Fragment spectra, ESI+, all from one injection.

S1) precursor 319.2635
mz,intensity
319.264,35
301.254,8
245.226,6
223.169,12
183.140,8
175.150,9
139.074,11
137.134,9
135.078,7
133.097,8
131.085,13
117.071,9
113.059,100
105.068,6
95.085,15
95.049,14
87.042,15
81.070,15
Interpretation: The ion is C21H35O2+. Estimated probability 1.00. It comes off at 6.6 min.
Peak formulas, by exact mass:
  m/z 81.070 C6H9+
  m/z 95.049 C6H7O+
  m/z 95.085 C7H11+
  m/z 113.059 C6H9O2+
  m/z 131.085 C10H11+
  m/z 223.169 C14H23O2+ (loss of C7H12)
  m/z 245.226 C18H29+ (loss of C3H6O2)
  m/z 301.254 C21H33O+ (loss of H2O)
  m/z 319.264 C21H35O2+ precursor

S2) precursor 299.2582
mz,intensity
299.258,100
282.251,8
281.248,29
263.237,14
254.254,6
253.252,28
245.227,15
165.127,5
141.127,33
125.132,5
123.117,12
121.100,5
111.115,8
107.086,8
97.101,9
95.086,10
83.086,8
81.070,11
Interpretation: The ion is C18H35O3+. Likely class: Fatty Acyls. Estimated probability 1.00. It comes off at 6.6 min.
Peak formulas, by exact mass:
  m/z 81.070 C6H9+
  m/z 83.086 C6H11+
  m/z 95.086 C7H11+
  m/z 97.101 C7H13+
  m/z 107.086 C8H11+
  m/z 123.117 C9H15+
  m/z 125.132 C9H17+
  m/z 141.127 C9H17O+
  m/z 245.227 C18H29+ (loss of 3 H2O)
  m/z 253.252 C17H33O+ (loss of CH2O2)
  m/z 263.237 C18H31O+ (loss of 2 H2O)
  m/z 281.248 C18H33O2+ (loss of H2O)
  m/z 299.258 C18H35O3+ precursor

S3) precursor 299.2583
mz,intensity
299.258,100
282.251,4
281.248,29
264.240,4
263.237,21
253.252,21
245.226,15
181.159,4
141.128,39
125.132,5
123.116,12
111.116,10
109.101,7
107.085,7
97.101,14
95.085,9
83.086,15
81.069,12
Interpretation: The ion is C18H35O3+. Estimated probability 1.00. It comes off at 6.6 min.
Peak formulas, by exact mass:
  m/z 81.069 C6H9+
  m/z 83.086 C6H11+
  m/z 95.085 C7H11+
  m/z 97.101 C7H13+
  m/z 107.085 C8H11+
  m/z 109.101 C8H13+
  m/z 111.116 C8H15+
  m/z 123.116 C9H15+
  m/z 125.132 C9H17+
  m/z 141.128 C9H17O+
  m/z 181.159 C12H21O+
  m/z 245.226 C18H29+ (loss of 3 H2O)
  m/z 253.252 C17H33O+ (loss of CH2O2)
  m/z 263.237 C18H31O+ (loss of 2 H2O)
  m/z 281.248 C18H33O2+ (loss of H2O)
  m/z 299.258 C18H35O3+ precursor

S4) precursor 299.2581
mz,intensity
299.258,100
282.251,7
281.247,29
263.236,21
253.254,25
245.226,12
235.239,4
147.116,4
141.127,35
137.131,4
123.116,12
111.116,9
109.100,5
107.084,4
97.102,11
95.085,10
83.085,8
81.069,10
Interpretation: Level 3: related to FA 18:2;O, with +H2 (+2.0157 Da). Likely C18H34O3, observed as [M+H]+. The formula is firmer than the structure. It comes off at 6.6 min.
Peak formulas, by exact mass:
  m/z 81.069 C6H9+
  m/z 83.085 C6H11+
  m/z 95.085 C7H11+
  m/z 97.102 C7H13+
  m/z 109.100 C8H13+
  m/z 111.116 C8H15+
  m/z 123.116 C9H15+
  m/z 137.131 C10H17+
  m/z 141.127 C9H17O+
  m/z 147.116 C11H15+
  m/z 245.226 C18H29+ (loss of 3 H2O)
  m/z 253.254 C17H33O+ (loss of CH2O2)
  m/z 263.236 C18H31O+ (loss of 2 H2O)
  m/z 281.247 C18H33O2+ (loss of H2O)
  m/z 299.258 C18H35O3+ precursor

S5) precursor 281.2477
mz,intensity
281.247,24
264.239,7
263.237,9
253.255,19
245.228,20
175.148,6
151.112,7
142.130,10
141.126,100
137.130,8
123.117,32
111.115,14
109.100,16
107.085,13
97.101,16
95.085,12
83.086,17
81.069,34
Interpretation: The ion is C18H33O2+. Estimated probability 1.00. It comes off at 6.6 min.
Peak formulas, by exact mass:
  m/z 81.069 C6H9+
  m/z 83.086 C6H11+
  m/z 95.085 C7H11+
  m/z 97.101 C7H13+
  m/z 107.085 C8H11+
  m/z 123.117 C9H15+
  m/z 141.126 C9H17O+
  m/z 151.112 C10H15O+
  m/z 263.237 C18H31O+ (loss of H2O)
  m/z 281.247 C18H33O2+ precursor

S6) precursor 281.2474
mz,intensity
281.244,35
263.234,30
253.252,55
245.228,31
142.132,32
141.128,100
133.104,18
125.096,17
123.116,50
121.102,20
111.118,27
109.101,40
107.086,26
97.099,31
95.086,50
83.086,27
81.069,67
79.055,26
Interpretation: The ion is C18H33O2+. Estimated probability 1.00. It comes off at 6.6 min.
Peak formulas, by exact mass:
  m/z 81.069 C6H9+
  m/z 83.086 C6H11+
  m/z 95.086 C7H11+
  m/z 109.101 C8H13+
  m/z 111.118 C8H15+
  m/z 123.116 C9H15+
  m/z 125.096 C8H13O+
  m/z 141.128 C9H17O+
  m/z 253.252 C17H33O+ (loss of CO)
  m/z 281.244 C18H33O2+ precursor

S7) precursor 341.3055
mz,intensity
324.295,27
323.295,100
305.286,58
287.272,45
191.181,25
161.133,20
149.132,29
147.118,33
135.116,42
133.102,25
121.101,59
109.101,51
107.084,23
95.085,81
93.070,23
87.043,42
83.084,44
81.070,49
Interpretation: The ion is C21H41O3+. Estimated probability 1.00. It comes off at 6.7 min.
Peak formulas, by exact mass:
  m/z 81.070 C6H9+
  m/z 87.043 C4H7O2+
  m/z 93.070 C7H9+
  m/z 95.085 C7H11+
  m/z 109.101 C8H13+
  m/z 121.101 C9H13+
  m/z 135.116 C10H15+
  m/z 149.132 C11H17+
  m/z 161.133 C12H17+
  m/z 287.272 C21H35+ (loss of 3 H2O)
  m/z 323.295 C21H39O2+ (loss of H2O)

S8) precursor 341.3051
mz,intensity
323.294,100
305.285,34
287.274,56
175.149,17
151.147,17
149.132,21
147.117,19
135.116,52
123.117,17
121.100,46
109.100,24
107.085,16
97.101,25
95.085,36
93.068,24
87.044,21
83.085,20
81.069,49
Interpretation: Ion C21H41O3+, likely [M+H]+ of C21H40O3; structure open. Estimated probability 0.97. It comes off at 6.7 min.
Peak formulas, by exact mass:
  m/z 81.069 C6H9+
  m/z 83.085 C6H11+
  m/z 87.044 C4H7O2+
  m/z 95.085 C7H11+
  m/z 97.101 C7H13+
  m/z 107.085 C8H11+
  m/z 123.117 C9H15+
  m/z 135.116 C10H15+
  m/z 147.117 C11H15+
  m/z 149.132 C11H17+
  m/z 175.149 C13H19+
  m/z 287.274 C21H35+ (loss of 3 H2O)
  m/z 305.285 C21H37O+ (loss of 2 H2O)
  m/z 323.294 C21H39O2+ (loss of H2O)
Possible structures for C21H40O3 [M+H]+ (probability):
  henicosa-12,15-diene-1,2,4-triol, CCCCCC=CCC=CCCCCCCCC(O)CC(O)CO, p=27%
  henicosa-12,15-diene-1,2,3-triol, CCCCCC=CCC=CCCCCCCCCC(O)C(O)CO, p=5%
  not listed, p=68%

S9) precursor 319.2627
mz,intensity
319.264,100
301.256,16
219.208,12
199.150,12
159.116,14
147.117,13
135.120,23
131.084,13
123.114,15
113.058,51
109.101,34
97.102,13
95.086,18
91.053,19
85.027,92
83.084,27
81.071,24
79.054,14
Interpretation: The ion is C21H35O2+. Estimated probability 0.97. It comes off at 7.1 min.
Peak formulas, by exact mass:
  m/z 79.054 C6H7+
  m/z 81.071 C6H9+
  m/z 85.027 C4H5O2+
  m/z 91.053 C7H7+
  m/z 95.086 C7H11+
  m/z 97.102 C7H13+
  m/z 109.101 C8H13+
  m/z 147.117 C11H15+
  m/z 159.116 C12H15+
  m/z 319.264 C21H35O2+ precursor
Possible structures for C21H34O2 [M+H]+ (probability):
  3alpha-hydroxy-5alpha-pregnan-20-one, CC(=O)C1CCC2C3CCC4CC(O)CCC4(C)C3CCC12C, p=21%
  Pregn-4-ene-3,20-diol, CC(O)C1CCC2C3CCC4=CC(O)CCC4(C)C3CCC12C, p=5%
  pregnenediol, CC(O)C1CCC2C3CC=C4CC(O)CCC4(C)C3CCC12C, p=4%
  Methasterone, CC1CC2(C)C(CCC3C2CCC2(C)C3CCC2(C)O)CC1=O, p=3%
  not listed, p=67%

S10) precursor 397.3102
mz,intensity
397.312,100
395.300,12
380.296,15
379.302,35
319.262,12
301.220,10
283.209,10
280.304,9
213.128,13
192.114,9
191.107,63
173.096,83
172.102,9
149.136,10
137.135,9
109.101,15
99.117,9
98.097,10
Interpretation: The ion is C27H41O2+. Estimated probability 0.98. It comes off at 7.2 min.
Peak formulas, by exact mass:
  m/z 99.117 C7H15+
  m/z 109.101 C8H13+
  m/z 173.096 C12H13O+
  m/z 191.107 C12H15O2+
  m/z 192.114 C12H16O2+•
  m/z 213.128 C15H17O+
  m/z 319.262 C21H35O2+ (loss of C6H6)
  m/z 397.312 C27H41O2+ precursor

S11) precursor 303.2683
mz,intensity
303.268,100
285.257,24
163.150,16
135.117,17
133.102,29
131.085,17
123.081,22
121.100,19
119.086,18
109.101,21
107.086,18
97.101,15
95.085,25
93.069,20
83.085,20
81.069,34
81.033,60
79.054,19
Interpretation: The ion is C21H35O+. Estimated probability 1.00. It comes off at 7.3 min.
Peak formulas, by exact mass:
  m/z 79.054 C6H7+
  m/z 81.033 C5H5O+
  m/z 81.069 C6H9+
  m/z 83.085 C6H11+
  m/z 93.069 C7H9+
  m/z 95.085 C7H11+
  m/z 97.101 C7H13+
  m/z 107.086 C8H11+
  m/z 109.101 C8H13+
  m/z 119.086 C9H11+
  m/z 121.100 C9H13+
  m/z 123.081 C8H11O+
  m/z 131.085 C10H11+
  m/z 133.102 C10H13+
  m/z 135.117 C10H15+
  m/z 285.257 C21H33+ (loss of H2O)
  m/z 303.268 C21H35O+ precursor

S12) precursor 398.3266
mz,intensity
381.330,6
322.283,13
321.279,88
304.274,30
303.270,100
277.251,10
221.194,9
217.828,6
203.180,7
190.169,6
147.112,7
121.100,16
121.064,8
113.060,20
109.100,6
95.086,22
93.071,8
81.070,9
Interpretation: Ion C23H44NO4+, likely [M+NH4]+ of C23H40O4; structure open. Estimated probability 0.94. It comes off at 7.3 min.
Peak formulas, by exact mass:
  m/z 81.070 C6H9+
  m/z 93.071 C7H9+
  m/z 95.086 C7H11+
  m/z 113.060 C6H9O2+
  m/z 121.064 C8H9O+
  m/z 121.100 C9H13+
  m/z 203.180 C15H23+
  m/z 277.251 C19H33O+
  m/z 303.270 C21H35O+ (loss of C2H9NO3)
  m/z 321.279 C21H37O2+ (loss of C2H7NO2)

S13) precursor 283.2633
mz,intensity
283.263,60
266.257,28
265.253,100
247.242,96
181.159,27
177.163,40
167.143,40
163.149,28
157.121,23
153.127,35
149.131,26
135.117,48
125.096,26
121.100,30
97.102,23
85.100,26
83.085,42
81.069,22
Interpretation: The ion is C18H35O2+. Estimated probability 1.00. It comes off at 7.7 min.
Peak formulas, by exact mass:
  m/z 81.069 C6H9+
  m/z 83.085 C6H11+
  m/z 97.102 C7H13+
  m/z 121.100 C9H13+
  m/z 125.096 C8H13O+
  m/z 135.117 C10H15+
  m/z 153.127 C10H17O+
  m/z 167.143 C11H19O+
  m/z 181.159 C12H21O+
  m/z 247.242 C18H31+ (loss of 2 H2O)
  m/z 265.253 C18H33O+ (loss of H2O)
  m/z 283.263 C18H35O2+ precursor

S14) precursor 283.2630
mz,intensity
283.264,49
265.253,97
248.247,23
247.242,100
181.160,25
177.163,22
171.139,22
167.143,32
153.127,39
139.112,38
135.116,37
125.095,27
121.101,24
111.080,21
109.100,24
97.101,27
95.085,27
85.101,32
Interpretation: The ion is C18H35O2+. Estimated probability 1.00. It comes off at 7.7 min.
Peak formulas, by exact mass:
  m/z 85.101 C6H13+
  m/z 95.085 C7H11+
  m/z 97.101 C7H13+
  m/z 109.100 C8H13+
  m/z 111.080 C7H11O+
  m/z 121.101 C9H13+
  m/z 135.116 C10H15+
  m/z 139.112 C9H15O+
  m/z 153.127 C10H17O+
  m/z 167.143 C11H19O+
  m/z 247.242 C18H31+ (loss of 2 H2O)
  m/z 265.253 C18H33O+ (loss of H2O)
  m/z 283.264 C18H35O2+ precursor

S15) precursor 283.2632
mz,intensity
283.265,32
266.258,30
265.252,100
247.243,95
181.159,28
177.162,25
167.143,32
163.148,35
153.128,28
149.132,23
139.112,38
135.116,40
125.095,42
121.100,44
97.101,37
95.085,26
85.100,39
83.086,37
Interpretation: The ion is C18H35O2+. Estimated probability 1.00. It comes off at 7.7 min.
Peak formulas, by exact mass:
  m/z 83.086 C6H11+
  m/z 95.085 C7H11+
  m/z 97.101 C7H13+
  m/z 121.100 C9H13+
  m/z 135.116 C10H15+
  m/z 139.112 C9H15O+
  m/z 149.132 C11H17+
  m/z 167.143 C11H19O+
  m/z 181.159 C12H21O+
  m/z 247.243 C18H31+ (loss of 2 H2O)
  m/z 265.252 C18H33O+ (loss of H2O)
  m/z 283.265 C18H35O2+ precursor

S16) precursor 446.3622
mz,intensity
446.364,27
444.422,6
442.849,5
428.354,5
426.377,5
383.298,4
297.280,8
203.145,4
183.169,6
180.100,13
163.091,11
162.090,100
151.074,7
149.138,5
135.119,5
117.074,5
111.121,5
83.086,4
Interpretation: The ion is C28H48NO3+. Estimated probability 0.98. It comes off at 7.9 min.
Peak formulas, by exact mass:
  m/z 83.086 C6H11+
  m/z 162.090 C10H12NO+
  m/z 297.280 C19H37O2+
  m/z 428.354 C28H46NO2+ (loss of H2O)
  m/z 446.364 C28H48NO3+ precursor

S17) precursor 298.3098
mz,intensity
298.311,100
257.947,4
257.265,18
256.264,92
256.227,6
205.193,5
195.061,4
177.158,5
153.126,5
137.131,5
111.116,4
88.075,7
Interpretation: Ion C19H40NO+, likely [M+H]+ of C19H39NO; structure open. Estimated probability 0.95. It comes off at 7.9 min.
Peak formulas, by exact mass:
  m/z 88.075 C4H10NO+
  m/z 111.116 C8H15+
  m/z 256.264 C16H34NO+ (loss of C3H6)
  m/z 298.311 C19H40NO+ precursor
Possible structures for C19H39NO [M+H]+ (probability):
  Palmitoylisopropylamide, CCCCCCCCCCCCCCCC(=O)NC(C)C, p=30%
  Hexadecanoic acid propylamide, CCCCCCCCCCCCCCCC(=O)NCCC, p=3%
  not listed, p=67%

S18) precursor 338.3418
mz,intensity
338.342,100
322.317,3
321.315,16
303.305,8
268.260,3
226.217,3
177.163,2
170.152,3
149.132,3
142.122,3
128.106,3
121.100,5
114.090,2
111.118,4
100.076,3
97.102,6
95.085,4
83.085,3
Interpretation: Ion C22H44NO+, likely [M+H]+ of C22H43NO; structure open. Estimated probability 0.96. It comes off at 8.4 min.
Peak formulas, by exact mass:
  m/z 83.085 C6H11+
  m/z 95.085 C7H11+
  m/z 97.102 C7H13+
  m/z 100.076 C5H10NO+
  m/z 142.122 C8H16NO+
  m/z 149.132 C11H17+
  m/z 177.163 C13H21+
  m/z 226.217 C14H28NO+
  m/z 303.305 C22H39+ (loss of H2O + NH3)
  m/z 321.315 C22H41O+ (loss of NH3)
  m/z 338.342 C22H44NO+ precursor

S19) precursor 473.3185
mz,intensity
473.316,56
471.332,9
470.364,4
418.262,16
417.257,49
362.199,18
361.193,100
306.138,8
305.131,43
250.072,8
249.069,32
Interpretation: Ion C29H46O3P+, likely [M+H]+ of C29H45O3P; structure open. Estimated probability 0.92. It comes off at 8.4 min.
Peak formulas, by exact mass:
  m/z 305.131 C17H22O3P+
  m/z 361.193 C21H30O3P+
  m/z 362.199 C21H31O3P+•
  m/z 417.257 C25H38O3P+ (loss of C4H8)
  m/z 473.316 C29H46O3P+ precursor
Possible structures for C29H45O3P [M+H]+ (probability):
  CC(C)(C)c1ccc(OP(C)(=O)Oc2ccc(C(C)(C)C)cc2C(C)(C)C)c(C(C)(C)C)c1, p=25%
  bis(2,4-ditert-butylphenyl) methyl phosphite, COP(Oc1ccc(C(C)(C)C)cc1C(C)(C)C)Oc1ccc(C(C)(C)C)cc1C(C)(C)C, p=14%
  Cc1cc(C(C)(C)C)c(OP(O)Oc2ccc(C(C)(C)C)cc2C(C)(C)C)c(C(C)(C)C)c1, p=11%
  not listed, p=50%

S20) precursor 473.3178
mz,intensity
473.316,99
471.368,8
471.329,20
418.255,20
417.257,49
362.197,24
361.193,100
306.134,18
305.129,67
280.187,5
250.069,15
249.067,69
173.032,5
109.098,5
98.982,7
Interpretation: Ion C29H46O3P+, likely [M+H]+ of C29H45O3P; structure open. Likely class: Benzene and substituted derivatives. Estimated probability 0.92. It comes off at 8.4 min.
Peak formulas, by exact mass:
  m/z 249.067 C13H14O3P+
  m/z 305.129 C17H22O3P+
  m/z 361.193 C21H30O3P+
  m/z 417.257 C25H38O3P+ (loss of C4H8)
  m/z 473.316 C29H46O3P+ precursor
Possible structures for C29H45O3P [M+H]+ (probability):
  CC(C)(C)c1ccc(OP(C)(=O)Oc2ccc(C(C)(C)C)cc2C(C)(C)C)c(C(C)(C)C)c1, p=25%
  bis(2,4-ditert-butylphenyl) methyl phosphite, COP(Oc1ccc(C(C)(C)C)cc1C(C)(C)C)Oc1ccc(C(C)(C)C)cc1C(C)(C)C, p=14%
  Cc1cc(C(C)(C)C)c(OP(O)Oc2ccc(C(C)(C)C)cc2C(C)(C)C)c(C(C)(C)C)c1, p=11%
  not listed, p=50%

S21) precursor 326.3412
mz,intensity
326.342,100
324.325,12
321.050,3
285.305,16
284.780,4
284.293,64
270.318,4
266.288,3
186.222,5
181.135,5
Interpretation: Ion C21H44NO+, likely [M+H]+ of C21H43NO; structure open. Estimated probability 0.95. It comes off at 8.4 min.
Peak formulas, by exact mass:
  m/z 186.222 C12H28N+
  m/z 284.293 C18H38NO+ (loss of C3H6)
  m/z 326.342 C21H44NO+ precursor
Possible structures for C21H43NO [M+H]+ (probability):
  N-propan-2-yloctadecanamide, CCCCCCCCCCCCCCCCCC(=O)NC(C)C, p=33%
  16-methyl-N-propan-2-ylheptadecanamide, CC(C)CCCCCCCCCCCCCCC(=O)NC(C)C, p=3%
  not listed, p=64%

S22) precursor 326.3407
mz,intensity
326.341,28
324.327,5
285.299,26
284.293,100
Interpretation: Ion C21H44NO+, likely [M+H]+ of C21H43NO; structure open. Estimated probability 0.96. It comes off at 8.5 min.
Peak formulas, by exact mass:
  m/z 284.293 C18H38NO+ (loss of C3H6)
  m/z 326.341 C21H44NO+ precursor
Possible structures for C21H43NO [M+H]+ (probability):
  N-propan-2-yloctadecanamide, CCCCCCCCCCCCCCCCCC(=O)NC(C)C, p=33%
  16-methyl-N-propan-2-ylheptadecanamide, CC(C)CCCCCCCCCCCCCCC(=O)NC(C)C, p=3%
  not listed, p=64%

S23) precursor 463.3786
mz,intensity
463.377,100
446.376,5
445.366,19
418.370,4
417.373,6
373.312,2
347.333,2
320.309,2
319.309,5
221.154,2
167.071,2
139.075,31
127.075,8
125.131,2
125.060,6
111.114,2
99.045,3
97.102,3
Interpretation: Ion formula probably C29H51O4+. Estimated probability 0.88. It comes off at 8.5 min.
Peak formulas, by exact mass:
  m/z 97.102 C7H13+
  m/z 99.045 C5H7O2+
  m/z 125.060 C7H9O2+
  m/z 127.075 C7H11O2+
  m/z 139.075 C8H11O2+
  m/z 167.071 C9H11O3+
  m/z 221.154 C14H21O2+
  m/z 347.333 C24H43O+
  m/z 417.373 C28H49O2+ (loss of CH2O2)
  m/z 445.366 C29H49O3+ (loss of H2O)
  m/z 446.376 C29H50O3+•
  m/z 463.377 C29H51O4+ precursor

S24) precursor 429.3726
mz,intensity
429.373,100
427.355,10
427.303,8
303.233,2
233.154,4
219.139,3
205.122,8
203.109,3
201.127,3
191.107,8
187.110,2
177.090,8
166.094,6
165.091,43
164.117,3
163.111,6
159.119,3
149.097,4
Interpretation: The ion is C29H49O2+. Estimated probability 0.99. It comes off at 9.1 min.
Peak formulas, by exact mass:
  m/z 163.111 C11H15O+
  m/z 165.091 C10H13O2+
  m/z 177.090 C11H13O2+
  m/z 191.107 C12H15O2+
  m/z 201.127 C14H17O+
  m/z 205.122 C13H17O2+
  m/z 233.154 C15H21O2+
  m/z 303.233 C20H31O2+
  m/z 429.373 C29H49O2+ precursor

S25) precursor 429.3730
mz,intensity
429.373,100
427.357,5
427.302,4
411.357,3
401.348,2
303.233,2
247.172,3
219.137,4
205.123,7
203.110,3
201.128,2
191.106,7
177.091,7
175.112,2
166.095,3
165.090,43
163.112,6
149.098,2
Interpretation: The ion is C29H49O2+. Estimated probability 0.99. It comes off at 9.1 min.
Peak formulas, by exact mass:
  m/z 163.112 C11H15O+
  m/z 165.090 C10H13O2+
  m/z 175.112 C12H15O+
  m/z 177.091 C11H13O2+
  m/z 191.106 C12H15O2+
  m/z 201.128 C14H17O+
  m/z 205.123 C13H17O2+
  m/z 219.137 C14H19O2+
  m/z 303.233 C20H31O2+
  m/z 429.373 C29H49O2+ precursor
Possible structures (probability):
  Cc1c(C)c2c(c(C)c1O)C=CC(C)(CCCC(C)CCCC(C)CCCC(C)C)O2 as [M+H]+, p=12%
  Tocopherylquinone, CC1=C(C)C(=O)C(CCC(C)(O)CCCC(C)CCCC(C)CCCC(C)C)=C(C)C1=O as [M+H-H2O]+, p=9%
  Cc1c(C)c2c(c(C)c1O)CCC(C)(CCCC(C)CCCC(C)CCCC(C)(C)O)O2 as [M+H-H2O]+, p=4%
  13-hydroxy-alpha-tocopherol, Cc1c(C)c2c(c(C)c1O)CCC(C)(CCCC(C)CCCC(C)CCCC(C)CO)O2 as [M+H-H2O]+, p=3%
  not listed, p=72%

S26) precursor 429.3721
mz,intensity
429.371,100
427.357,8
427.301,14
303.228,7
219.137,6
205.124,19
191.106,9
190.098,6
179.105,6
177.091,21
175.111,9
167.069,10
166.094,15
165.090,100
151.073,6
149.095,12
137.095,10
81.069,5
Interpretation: The ion is C29H49O2+. Estimated probability 0.98. It comes off at 9.3 min.
Peak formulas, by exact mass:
  m/z 137.095 C9H13O+
  m/z 149.095 C10H13O+
  m/z 165.090 C10H13O2+
  m/z 175.111 C12H15O+
  m/z 177.091 C11H13O2+
  m/z 191.106 C12H15O2+
  m/z 219.137 C14H19O2+
  m/z 429.371 C29H49O2+ precursor

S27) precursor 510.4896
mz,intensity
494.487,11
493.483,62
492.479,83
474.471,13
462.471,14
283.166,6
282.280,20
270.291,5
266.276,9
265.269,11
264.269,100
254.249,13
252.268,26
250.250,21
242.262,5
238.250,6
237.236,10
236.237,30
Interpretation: [M+H]+ of Cer 32:1;O2, C32H63NO3 (rule-based lipid annotation). Sum composition; the individual chains are not resolved. It comes off at 9.3 min.
Peak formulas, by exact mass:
  m/z 236.237 C16H30N+
  m/z 252.268 C17H34N+
  m/z 264.269 C18H34N+
  m/z 282.280 C18H36NO+
  m/z 492.479 C32H62NO2+ (loss of H2O)

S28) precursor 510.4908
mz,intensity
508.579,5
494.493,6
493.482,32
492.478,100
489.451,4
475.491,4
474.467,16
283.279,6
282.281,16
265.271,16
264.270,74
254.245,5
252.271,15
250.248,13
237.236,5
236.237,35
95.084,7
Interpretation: Fragments are those of a ceramide. Mass fits Cer 32:1;O2, C32H63NO3, as [M+H]+. It comes off at 9.3 min.
Peak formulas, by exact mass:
  m/z 236.237 C16H30N+
  m/z 282.281 C18H36NO+
  m/z 474.467 C32H60NO+ (loss of 2 H2O)
  m/z 492.478 C32H62NO2+ (loss of H2O)

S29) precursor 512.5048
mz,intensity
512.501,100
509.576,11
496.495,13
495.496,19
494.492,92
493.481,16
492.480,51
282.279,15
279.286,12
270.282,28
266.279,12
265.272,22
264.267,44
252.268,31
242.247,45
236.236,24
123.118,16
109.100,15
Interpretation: Ion C32H66NO3+, likely [M+H]+ of C32H65NO3; structure open. Estimated probability 0.93. It comes off at 9.4 min.
Peak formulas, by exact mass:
  m/z 109.100 C8H13+
  m/z 123.118 C9H15+
  m/z 236.236 C16H30N+
  m/z 242.247 C15H32NO+
  m/z 252.268 C17H34N+
  m/z 264.267 C18H34N+
  m/z 282.279 C18H36NO+
  m/z 494.492 C32H64NO2+ (loss of H2O)
  m/z 512.501 C32H66NO3+ precursor

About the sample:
Sample origin: Homo sapiens
Acquired on: maXis impact HD
Study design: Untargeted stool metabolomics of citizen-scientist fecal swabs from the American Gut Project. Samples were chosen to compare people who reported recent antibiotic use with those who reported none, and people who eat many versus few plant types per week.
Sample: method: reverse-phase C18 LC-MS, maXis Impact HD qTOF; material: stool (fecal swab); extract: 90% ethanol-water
Data set: American Gut Phase 1 - Metabolomics
Tags: human, stool, fecal, metabolome
